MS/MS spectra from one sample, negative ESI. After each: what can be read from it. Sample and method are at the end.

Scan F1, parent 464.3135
78.9579(2.3) [O3P-] 140.0125(4.7) [C2H7NO4P-] 195.9751(0.5) 196.0386(15.8) [C5H11NO5P-] 267.2677(6.8) [C18H35O-] 403.2614(4.0) [C21H40O5P-] 464.3136(100.0) [C23H47NO6P- precursor]
Result: The ion is C23H47NO6P-. Likely class: Glycerophospholipids. May be an in-source fragment. Confidence 1.00. RT = 2.9 min Energy setting: 30.

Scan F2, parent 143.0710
41.0035(22.7) [C2HO-] 59.0138(100.0) [C2H3O2-] 61.0178(30.8) 97.0659(23.3) [C6H9O-]
Result: The ion is C7H11O3-. Confidence 0.99. RT = 3.2 min Energy setting: 30.

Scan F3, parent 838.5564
419.2548(3.4) [C21H40O6P-] 751.5269(38.4) [C43H76O8P-] 838.5599(100.0) [C46H81NO10P- precursor]
Result: Lipid PS 40:4 (C46H82NO10P, [M-H]-); chains and positions are not fixed. Confidence 0.99. RT = 3.0 min Energy setting: 30.

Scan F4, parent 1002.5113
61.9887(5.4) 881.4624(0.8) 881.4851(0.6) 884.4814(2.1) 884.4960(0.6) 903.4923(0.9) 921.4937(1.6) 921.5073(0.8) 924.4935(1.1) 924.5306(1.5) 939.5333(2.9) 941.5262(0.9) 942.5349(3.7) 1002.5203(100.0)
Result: Unassigned. RT = 3.2 min Energy setting: 30.

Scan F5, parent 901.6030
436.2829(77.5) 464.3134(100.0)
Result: The ion is C44H91N2O12P2-. Likely class: Glycerophospholipids. This ion alone may not settle the call. Confidence 0.97. RT = 3.0 min Energy setting: 30.

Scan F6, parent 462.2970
78.9596(2.8) [O3P-] 140.0113(5.7) [C2H7NO4P-] 196.0375(16.7) [C5H11NO5P-] 265.2543(8.4) [C18H33O-] 401.2467(4.6) [C21H38O5P-] 462.3005(100.0) [C23H45NO6P- precursor]
Result: The ion is C23H45NO6P-. Confidence 0.99. RT = 3.0 min Energy setting: 30.

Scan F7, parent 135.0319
64.0083(3.8) 65.0155(73.2) [C3HN2-] 66.0111(9.8) 92.0259(100.0) [C4H2N3-] 99.9290(12.5) 106.0308(5.5) 107.0355(3.2) 108.0369(9.3) 133.0170(4.2) 135.0316(6.4) [C5H3N4O- precursor]
Result: The ion is C5H3N4O-. Likely class: Imidazopyrimidines. Confidence 1.00. RT = 2.7 min Energy setting: 30.

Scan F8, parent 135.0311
65.0160(46.3) 66.0111(13.7) 92.0260(100.0) [C4H2N3-] 99.9267(6.8) 106.0293(5.1) 133.0222(4.7) 135.0323(7.8) [C5H3N4O- precursor]
Result: Likely formula C5H4N4O ([M-H]-, ion C5H3N4O-). Likely class: Imidazopyrimidines. Confidence 0.99. RT = 2.8 min Energy setting: 30.
Possible structures for C5H4N4O [M-H]- (probability): Hypoxanthine, Oc1ncnc2nc[nH]c12: 0.26 | Allopurinol, Oc1ncnc2n[nH]cc12: 0.16 | 2-Hydroxypurine, O=c1ncc2[nH]cnc2[nH]1: 0.05 | not listed: 0.53

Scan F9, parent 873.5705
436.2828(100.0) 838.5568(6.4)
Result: The ion is C42H87N2O12P2-. This ion alone may not settle the call. Confidence 0.98. RT = 3.0 min Energy setting: 30.

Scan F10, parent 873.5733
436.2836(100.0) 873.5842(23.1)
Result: The ion is C42H87N2O12P2-. Likely class: Glycerophospholipids. This ion alone may not settle the call. Confidence 0.98. RT = 3.0 min Energy setting: 30.

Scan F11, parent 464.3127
78.9593(2.1) [O3P-] 140.0121(5.6) [C2H7NO4P-] 196.0388(13.6) [C5H11NO5P-] 267.2695(6.7) [C18H35O-] 403.2627(4.4) [C21H40O5P-] 464.3176(100.0) [C23H47NO6P- precursor]
Result: The ion is C23H47NO6P-. Likely class: Glycerophospholipids. May be an in-source fragment. Confidence 1.00. RT = 3.0 min Energy setting: 30.

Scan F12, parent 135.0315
64.0062(6.5) 65.0158(78.6) 66.0103(24.0) 92.0262(100.0) [C4H2N3-] 99.9267(5.4) 106.0301(3.5) 133.0170(4.8) 135.0334(3.7)
Result: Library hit: Hypoxanthine; C5H4N4O; [M-H]-; O=c1nc[nH]c2nc[nH]c12. Class: Imidazopyrimidines. RT = 2.8 min Energy setting: 30.

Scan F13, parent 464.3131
78.9595(1.3) [O3P-] 140.0116(4.4) [C2H7NO4P-] 196.0371(16.6) [C5H11NO5P-] 267.2675(4.9) [C18H35O-] 403.2619(4.6) [C21H40O5P-] 464.3161(100.0) [C23H47NO6P- precursor]
Result: The ion is C23H47NO6P-. Likely class: Glycerophospholipids. Confidence 1.00. RT = 2.8 min Energy setting: 30.

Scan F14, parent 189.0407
41.0039(7.8) [C2HO-] 58.0057(11.2) 68.9991(14.6) [C3HO2-] 70.0067(7.4) 71.0136(13.5) [C3H3O2-] 73.0298(9.2) [C3H5O2-] 86.0011(62.4) 96.9925(4.5) [C4HO3-] 98.0004(11.9) [C4H2O3-•] 99.0079(100.0) [C4H3O3-] 113.9963(13.2) [C4H2O4-•] 129.0195(47.0) [C5H5O4-] 174.0237(4.2)
Result: The ion is C7H9O6-. Confidence 0.91. RT = 3.7 min Energy setting: 30.

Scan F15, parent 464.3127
78.9593(2.3) [O3P-] 140.0120(5.5) [C2H7NO4P-] 196.0382(15.4) [C5H11NO5P-] 267.2686(8.2) [C18H35O-] 403.2611(4.5) [C21H40O5P-] 464.3163(100.0) [C23H47NO6P- precursor]
Result: The ion is C23H47NO6P-. Likely class: Glycerophospholipids. May be an in-source fragment. Confidence 1.00. RT = 2.9 min Energy setting: 30.

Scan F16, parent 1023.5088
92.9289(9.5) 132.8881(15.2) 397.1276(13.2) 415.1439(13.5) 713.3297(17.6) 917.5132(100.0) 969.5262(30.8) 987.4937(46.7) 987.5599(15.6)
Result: Unknown. RT = 2.6 min Energy setting: 30.

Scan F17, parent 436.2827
78.9588(3.0) [O3P-] 140.0128(5.8) [C2H7NO4P-] 152.9959(0.6) 196.0368(19.4) [C5H11NO5P-] 239.2371(11.6) [C16H31O-] 375.2280(4.9) [C19H36O5P-] 436.2821(100.0) [C21H43NO6P- precursor]
Result: The ion is C21H43NO6P-. Confidence 1.00. RT = 2.9 min Energy setting: 30.

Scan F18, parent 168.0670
41.0065(26.8) 55.0199(62.1) [C3H3O-] 66.0343(97.9) [C4H4N-] 68.9973(100.0) [C3HO2-] 69.0341(82.6) [C4H5O-] 79.0207(37.2) 83.0143(19.1) [C4H3O2-] 84.0487(9.6) 92.0520(20.1) 107.0371(32.5) [C6H5NO-•] 110.0208(11.0) 120.0453(11.5) [C7H6NO-] 122.0633(34.7)
Result: Ion formula probably C8H10NO3-. Confidence 0.64. RT = 3.1 min Energy setting: 30.

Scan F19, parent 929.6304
464.3130(100.0) [C23H47NO6P-] 913.5829(19.5)
Result: The ion is C46H95N2O12P2-. Likely class: Glycerophospholipids. This ion alone may not settle the call. Confidence 0.98. RT = 3.0 min Energy setting: 30.

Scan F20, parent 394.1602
61.9887(7.8) 74.0259(17.7) 127.0511(12.0) [C5H7N2O2-] 131.0439(7.5) 145.0624(27.7) [C5H9N2O3-] 146.0604(9.9) [C9H8NO-] 147.0446(8.0) [C9H7O2-] 154.0620(10.2) [C6H8N3O2-] 158.0942(18.6) [C6H12N3O2-] 160.0742(8.3) 164.0710(21.1) [C9H10NO2-] 202.0798(7.0) 214.0855(21.7) [C10H14O5-•] 231.1092(7.5) 275.1140(8.2) [C12H19O7-] 288.1266(16.7) 350.1342(100.0) [C16H20N3O6-] 350.1735(18.5) [C17H24N3O5-]
Result: Likely formula C18H25N3O7 ([M-H]-, ion C18H24N3O7-). Confidence 0.94. RT = 3.5 min Energy setting: 30.
Possible structures for C18H25N3O7 [M-H]- (probability): Glu-Phe-Thr, CC(O)C(NC(=O)C(Cc1ccccc1)NC(=O)C(N)CCC(=O)O)C(=O)O: 0.20 | not listed: 0.80

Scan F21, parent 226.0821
41.9993(61.6) [CNO-] 59.0144(16.6) [C2H3O2-] 61.9877(20.4) 63.9919(6.9) 93.0451(100.0) [C5H5N2-] 102.0196(43.6) [C3H4NO3-] 142.9995(51.7)
Result: The ion is C9H12N3O4-. Confidence 0.96. RT = 3.3 min Energy setting: 30.

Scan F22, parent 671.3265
89.0213(4.8) [C4H3F2-] 119.0329(6.6) 161.0508(3.9) 179.0549(4.1) 229.1953(27.6) [C17H25-] 253.0914(13.7) [C11H11F2N4O-] 273.1888(26.7) 397.1164(15.1) 397.1377(54.4) 415.1402(100.0) 415.1546(31.8) 415.1757(5.2)
Result: Ion C36H41F2N8O3-; neutral C36H42F2N8O3, RDBE 19; structure open. RT = 3.4 min Energy setting: 30.

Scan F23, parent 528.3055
331.2651(100.0) [C22H35O2-] 528.3080(6.2) [C27H47NO7P- precursor]
Result: Likely formula C27H48NO7P ([M-H]-, ion C27H47NO7P-). Likely class: Glycerophospholipids. Confidence 0.99. RT = 3.0 min Energy setting: 30.

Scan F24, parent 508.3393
224.0706(4.6) 283.2633(100.0) [C18H35O2-] 311.2966(9.4) [C20H39O2-] 508.3400(26.8) [C25H51NO7P- precursor]
Result: Likely formula C25H52NO7P ([M-H]-, ion C25H51NO7P-). Likely class: Glycerophospholipids. Confidence 0.97. RT = 3.1 min Energy setting: 30.
Possible structures for C25H52NO7P [M-H]- (probability): CCCCCCCCCCCCCCCCCC(=O)OCC(O)COP(=O)(O)OCCN(C)C: 0.47 | not listed: 0.53

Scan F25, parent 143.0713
41.0037(17.5) [C2HO-] 55.0175(18.1) 59.0142(14.0) [C2H3O2-] 71.0506(100.0) [C4H7O-]
Result: The ion is C7H11O3-. Confidence 1.00. RT = 3.1 min Energy setting: 30.

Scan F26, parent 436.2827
78.9594(5.0) [O3P-] 140.0123(9.6) [C2H7NO4P-] 196.0382(23.1) [C5H11NO5P-] 239.2390(14.8) [C16H31O-] 375.2313(6.5) [C19H36O5P-] 436.2849(100.0) [C21H43NO6P- precursor]
Result: The ion is C21H43NO6P-. Likely class: Glycerophospholipids. Confidence 1.00. RT = 3.0 min Energy setting: 30.

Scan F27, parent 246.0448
41.9991(18.5) [CNO-] 69.0355(7.8) [C4H5O-] 74.0073(9.3) [C2H4NS-] 78.0365(12.0) 84.0463(10.5) [C4H6NO-] 93.0332(12.4) 94.0277(19.4) 96.0445(58.3) [C5H6NO-] 108.0450(41.8) [C6H6NO-] 110.0600(8.2) [C6H8NO-] 120.0458(100.0) [C7H6NO-] 121.0534(9.1) 122.0613(60.4) [C7H8NO-] 124.0218(18.0) [C6H6NS-] 138.0562(72.1) [C7H8NO2-] 140.0352(31.6) [C6H6NO3-] 142.0332(11.2) [C6H8NOS-] 150.0543(6.9)
Result: Likely formula C9H13NO5S ([M-H]-, ion C9H12NO5S-). Confidence 0.99. RT = 3.1 min Energy setting: 30.

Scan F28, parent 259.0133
59.0134(7.3) [C2H3O2-] 78.9166(16.9) 96.9611(100.0) [HO4S-] 138.9715(63.6) [C2H3O5S-] 158.9624(60.0)
Result: Likely formula C6H12O9S ([M-H]-, ion C6H11O9S-). Confidence 0.96. RT = 3.4 min Energy setting: 30.
Possible structures for C6H12O9S [M-H]- (probability): galactose 6-sulfate, O=S(=O)(O)OCC1OC(O)C(O)C(O)C1O: 0.13 | glucose 6-sulfate, O=CC(O)C(O)C(O)C(O)COS(=O)(=O)O: 0.05 | O=S(=O)(O)OC1C(O)OC(CO)C(O)C1O: 0.05 | O=CC(OS(=O)(=O)O)C(O)C(O)C(O)CO: 0.04 | not listed: 0.73

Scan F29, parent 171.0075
65.0163(7.9) 92.0256(100.0) [C4H2N3-] 133.0177(4.3) 135.0331(58.8) 135.0499(12.4)
Result: Likely formula C5H4N4O ([M+Cl]-, ion C5H4ClN4O-). This ion alone may not settle the call. Confidence 0.92. RT = 2.7 min Energy setting: 30.

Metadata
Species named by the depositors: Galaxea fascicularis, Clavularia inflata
MS platform: ABI Sciex 6600 TripleTOF
Sample metadata: time: 72 h; method: HILIC, negative mode; material: whole coral holobiont; treatment: heat stress (33 °C)
Project: Lineage-Specific Thermal Tolerance Mechanisms in Stony and Soft Corals: Insights from Photophysiology and Metabolomics
Repository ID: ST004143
